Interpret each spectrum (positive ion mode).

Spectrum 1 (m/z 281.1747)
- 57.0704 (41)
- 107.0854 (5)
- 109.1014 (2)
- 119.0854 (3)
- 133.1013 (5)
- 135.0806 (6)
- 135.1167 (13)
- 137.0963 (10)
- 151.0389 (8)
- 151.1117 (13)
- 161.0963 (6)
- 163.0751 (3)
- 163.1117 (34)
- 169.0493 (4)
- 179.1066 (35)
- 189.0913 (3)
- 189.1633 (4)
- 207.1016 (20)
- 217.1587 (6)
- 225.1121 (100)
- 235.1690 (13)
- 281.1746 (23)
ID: Fragment formulas: 225.1121 C12H17O4+, 179.1066 C11H15O2+, 57.0704 C4H9+. Composition C16H25O4+; not identified further. Eluted at 5.7 min.

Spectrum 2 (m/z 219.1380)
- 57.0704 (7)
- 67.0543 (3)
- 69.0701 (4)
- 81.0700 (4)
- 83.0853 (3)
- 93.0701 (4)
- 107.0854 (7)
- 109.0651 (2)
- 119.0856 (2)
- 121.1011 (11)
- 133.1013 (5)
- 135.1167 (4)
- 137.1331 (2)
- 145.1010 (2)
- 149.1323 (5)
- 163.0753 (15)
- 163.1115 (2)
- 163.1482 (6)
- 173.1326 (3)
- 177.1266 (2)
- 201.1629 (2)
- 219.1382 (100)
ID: Main product ions: 163.1482 C12H19+, 163.0753 C10H11O2+, 149.1323 C11H17+, 121.1011 C9H13+, 107.0854 C8H11+, 57.0704 C4H9+. Composition C14H19O2+; not identified further. Eluted at 6.1 min.

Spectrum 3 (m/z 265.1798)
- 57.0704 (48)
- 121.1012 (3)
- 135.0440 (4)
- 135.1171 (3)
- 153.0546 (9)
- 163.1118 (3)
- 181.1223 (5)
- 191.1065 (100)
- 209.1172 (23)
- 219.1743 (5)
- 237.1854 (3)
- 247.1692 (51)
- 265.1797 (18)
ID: Main product ions: 247.1692 C16H23O2+, 191.1065 C12H15O2+, 57.0704 C4H9+. Composition C16H25O3+; not identified further. Eluted at 6.3 min.

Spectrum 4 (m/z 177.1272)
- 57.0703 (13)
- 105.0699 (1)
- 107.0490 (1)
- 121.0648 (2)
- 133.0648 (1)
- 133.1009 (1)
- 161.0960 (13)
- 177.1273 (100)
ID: Composition C12H17O+; not identified further. Eluted at 7.2 min.

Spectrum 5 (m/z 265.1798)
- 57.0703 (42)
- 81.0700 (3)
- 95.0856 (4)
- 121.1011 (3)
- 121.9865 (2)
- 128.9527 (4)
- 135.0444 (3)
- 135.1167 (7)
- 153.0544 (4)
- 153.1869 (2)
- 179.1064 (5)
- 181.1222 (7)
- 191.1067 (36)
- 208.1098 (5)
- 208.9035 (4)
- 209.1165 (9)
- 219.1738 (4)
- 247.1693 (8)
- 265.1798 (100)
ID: Assigned ions: 191.1067 C12H15O2+, 57.0703 C4H9+. Composition C16H25O3+; not identified further. Eluted at 7.6 min.

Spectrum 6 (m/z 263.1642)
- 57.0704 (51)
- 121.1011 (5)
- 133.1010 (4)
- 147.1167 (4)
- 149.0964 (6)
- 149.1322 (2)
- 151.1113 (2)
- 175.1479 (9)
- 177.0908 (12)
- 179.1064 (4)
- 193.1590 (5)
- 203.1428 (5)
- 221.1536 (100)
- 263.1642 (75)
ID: Fragment formulas: 221.1536 C14H21O2+, 177.0908 C11H13O2+, 175.1479 C13H19+, 57.0704 C4H9+. Composition C16H23O3+; not identified further. Eluted at 7.9 min.

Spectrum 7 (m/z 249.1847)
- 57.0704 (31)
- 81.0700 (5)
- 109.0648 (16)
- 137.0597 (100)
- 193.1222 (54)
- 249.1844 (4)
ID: Composition C16H25O2+; not identified further. Eluted at 8.0 min.

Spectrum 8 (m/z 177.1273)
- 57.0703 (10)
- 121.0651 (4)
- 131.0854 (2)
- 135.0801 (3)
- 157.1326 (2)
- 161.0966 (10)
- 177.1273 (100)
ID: Assigned ions: 161.0966 C11H13O+, 57.0703 C4H9+. Composition C12H17O+; not identified further. Eluted at 8.2 min.

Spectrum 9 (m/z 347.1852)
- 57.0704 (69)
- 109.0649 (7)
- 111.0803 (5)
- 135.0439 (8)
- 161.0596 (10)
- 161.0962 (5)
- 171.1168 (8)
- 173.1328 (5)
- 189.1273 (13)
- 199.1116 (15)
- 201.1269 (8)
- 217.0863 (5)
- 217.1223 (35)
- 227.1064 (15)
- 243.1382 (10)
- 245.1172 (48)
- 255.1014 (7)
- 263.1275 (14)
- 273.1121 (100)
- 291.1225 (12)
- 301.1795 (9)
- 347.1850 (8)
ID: Fragments: 273.1121 C16H17O4+, 245.1172 C15H17O3+, 57.0704 C4H9+. Composition C20H27O5+; not identified further. Eluted at 8.3 min.

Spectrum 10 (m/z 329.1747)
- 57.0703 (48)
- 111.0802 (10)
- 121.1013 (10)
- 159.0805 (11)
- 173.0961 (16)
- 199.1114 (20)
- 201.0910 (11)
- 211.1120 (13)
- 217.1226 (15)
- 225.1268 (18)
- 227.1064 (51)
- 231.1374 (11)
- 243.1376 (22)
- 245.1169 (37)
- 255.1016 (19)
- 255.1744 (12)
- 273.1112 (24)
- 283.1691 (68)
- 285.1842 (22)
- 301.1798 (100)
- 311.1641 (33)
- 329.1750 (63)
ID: Main product ions: 311.1641 C20H23O3+, 301.1798 C19H25O3+, 283.1691 C19H23O2+, 245.1169 C15H17O3+, 227.1064 C15H15O2+, 57.0703 C4H9+. Composition C20H25O4+; not identified further. Eluted at 8.3 min.

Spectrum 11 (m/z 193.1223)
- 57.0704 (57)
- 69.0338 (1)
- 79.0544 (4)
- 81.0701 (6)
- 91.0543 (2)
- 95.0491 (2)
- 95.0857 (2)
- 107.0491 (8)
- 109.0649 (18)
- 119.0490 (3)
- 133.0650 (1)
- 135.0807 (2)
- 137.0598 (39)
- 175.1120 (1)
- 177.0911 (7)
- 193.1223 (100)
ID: Main product ions: 177.0911 C11H13O2+, 137.0598 C8H9O2+, 109.0649 C7H9O+, 107.0491 C7H7O+, 81.0701 C6H9+, 57.0704 C4H9+. Composition C12H17O2+; not identified further. Likely class: Benzene and substituted derivatives. Possibly formed in the source. Eluted at 8.4 min.

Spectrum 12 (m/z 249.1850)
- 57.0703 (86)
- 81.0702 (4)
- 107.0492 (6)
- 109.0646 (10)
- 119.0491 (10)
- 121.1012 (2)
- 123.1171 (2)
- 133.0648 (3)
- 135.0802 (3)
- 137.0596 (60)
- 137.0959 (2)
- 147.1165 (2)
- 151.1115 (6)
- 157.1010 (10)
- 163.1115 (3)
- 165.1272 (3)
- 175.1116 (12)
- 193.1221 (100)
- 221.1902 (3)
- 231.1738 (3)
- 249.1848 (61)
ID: Peaks explained: 193.1221 C12H17O2+, 175.1116 C12H15O+, 137.0596 C8H9O2+, 119.0491 C8H7O+, 109.0646 C7H9O+, 57.0703 C4H9+. Composition C16H25O2+; not identified further. Eluted at 8.4 min.

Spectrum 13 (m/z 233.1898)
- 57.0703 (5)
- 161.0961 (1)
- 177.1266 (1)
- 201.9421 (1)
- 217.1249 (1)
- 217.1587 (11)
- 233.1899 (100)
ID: Main product ions: 217.1587 C15H21O+, 57.0703 C4H9+. C16H25O+; most likely C16H24O as [M+H]+. No structure assigned. Eluted at 8.5 min.
Possible structures for C16H24O [M+H]+ (probability): 1-(3,5-ditert-butylphenyl)ethanone, CC(=O)c1cc(C(C)(C)C)cc(C(C)(C)C)c1: 0.08; 2,6-ditert-butyl-4-ethenylphenol, C=Cc1cc(C(C)(C)C)c(O)c(C(C)(C)C)c1: 0.08; other: 0.84

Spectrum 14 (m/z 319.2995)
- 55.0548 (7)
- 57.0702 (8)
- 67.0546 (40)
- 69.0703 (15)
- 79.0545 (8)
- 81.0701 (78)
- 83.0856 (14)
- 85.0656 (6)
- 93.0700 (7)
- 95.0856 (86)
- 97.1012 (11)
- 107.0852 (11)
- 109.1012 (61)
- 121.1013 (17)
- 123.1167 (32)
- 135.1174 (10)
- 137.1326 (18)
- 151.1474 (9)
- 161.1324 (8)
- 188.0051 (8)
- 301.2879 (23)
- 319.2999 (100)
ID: Assigned ions: 301.2879 C22H37+, 123.1167 C9H15+, 109.1012 C8H13+, 95.0856 C7H11+, 81.0701 C6H9+, 67.0546 C5H7+. Composition C22H39O+; not identified further. Likely class: Fatty Acyls. Eluted at 8.7 min.

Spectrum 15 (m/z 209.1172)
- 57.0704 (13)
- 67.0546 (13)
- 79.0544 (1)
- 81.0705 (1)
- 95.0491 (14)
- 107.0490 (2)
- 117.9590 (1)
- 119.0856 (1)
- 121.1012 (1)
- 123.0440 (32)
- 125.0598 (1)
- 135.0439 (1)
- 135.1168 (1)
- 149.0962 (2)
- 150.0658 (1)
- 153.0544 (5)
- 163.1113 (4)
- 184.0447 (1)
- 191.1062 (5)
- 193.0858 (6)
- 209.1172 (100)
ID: Composition C12H17O3+; not identified further. Eluted at 8.8 min.

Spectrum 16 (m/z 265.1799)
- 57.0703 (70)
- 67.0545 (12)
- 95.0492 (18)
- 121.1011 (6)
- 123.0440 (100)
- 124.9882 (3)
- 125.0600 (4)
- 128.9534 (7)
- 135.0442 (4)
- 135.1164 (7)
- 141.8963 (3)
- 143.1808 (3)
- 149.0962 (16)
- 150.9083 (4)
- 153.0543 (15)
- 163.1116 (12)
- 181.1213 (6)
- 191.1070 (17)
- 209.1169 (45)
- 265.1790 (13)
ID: Fragment formulas: 209.1169 C12H17O3+, 123.0440 C7H7O2+, 57.0703 C4H9+. Composition C16H25O3+; not identified further. Eluted at 8.8 min.

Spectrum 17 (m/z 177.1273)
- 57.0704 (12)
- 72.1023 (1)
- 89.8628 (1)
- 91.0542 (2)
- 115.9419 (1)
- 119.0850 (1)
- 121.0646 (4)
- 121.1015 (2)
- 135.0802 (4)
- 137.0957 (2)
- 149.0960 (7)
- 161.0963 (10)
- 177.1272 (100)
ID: Fragment formulas: 161.0963 C11H13O+, 149.0960 C10H13O+, 135.0802 C9H11O+, 121.0646 C8H9O+, 91.0542 C7H7+, 57.0704 C4H9+. Composition C12H17O+; not identified further. Eluted at 8.9 min.

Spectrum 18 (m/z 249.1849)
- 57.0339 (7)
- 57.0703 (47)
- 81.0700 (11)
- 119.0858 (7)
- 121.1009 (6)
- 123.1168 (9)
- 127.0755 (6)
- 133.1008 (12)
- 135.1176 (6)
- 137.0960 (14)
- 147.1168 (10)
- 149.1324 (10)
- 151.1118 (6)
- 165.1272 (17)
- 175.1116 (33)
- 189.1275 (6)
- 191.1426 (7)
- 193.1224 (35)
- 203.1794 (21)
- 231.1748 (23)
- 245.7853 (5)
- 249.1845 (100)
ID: Fragments: 193.1224 C12H17O2+, 175.1116 C12H15O+, 57.0703 C4H9+. Composition C16H25O2+; not identified further. Eluted at 9.2 min.

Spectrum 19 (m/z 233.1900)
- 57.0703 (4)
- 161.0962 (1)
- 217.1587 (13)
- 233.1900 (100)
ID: Main product ions: 217.1587 C15H21O+, 161.0962 C11H13O+, 57.0703 C4H9+. C16H25O+; most likely C16H24O as [M+H]+. No structure assigned. Eluted at 9.3 min.
Possible structures for C16H24O [M+H]+ (probability): 1-(3,5-ditert-butylphenyl)ethanone, CC(=O)c1cc(C(C)(C)C)cc(C(C)(C)C)c1: 0.08; 2,6-ditert-butyl-4-ethenylphenol, C=Cc1cc(C(C)(C)C)c(O)c(C(C)(C)C)c1: 0.08; other: 0.84

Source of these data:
Source given for the study: environmental samples
MS platform: Q Exactive
Study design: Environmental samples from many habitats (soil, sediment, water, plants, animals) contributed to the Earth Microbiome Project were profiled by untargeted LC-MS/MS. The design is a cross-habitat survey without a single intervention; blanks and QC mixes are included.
Method: C18 reversed-phase, positive mode, Q Exactive DDA
Dataset: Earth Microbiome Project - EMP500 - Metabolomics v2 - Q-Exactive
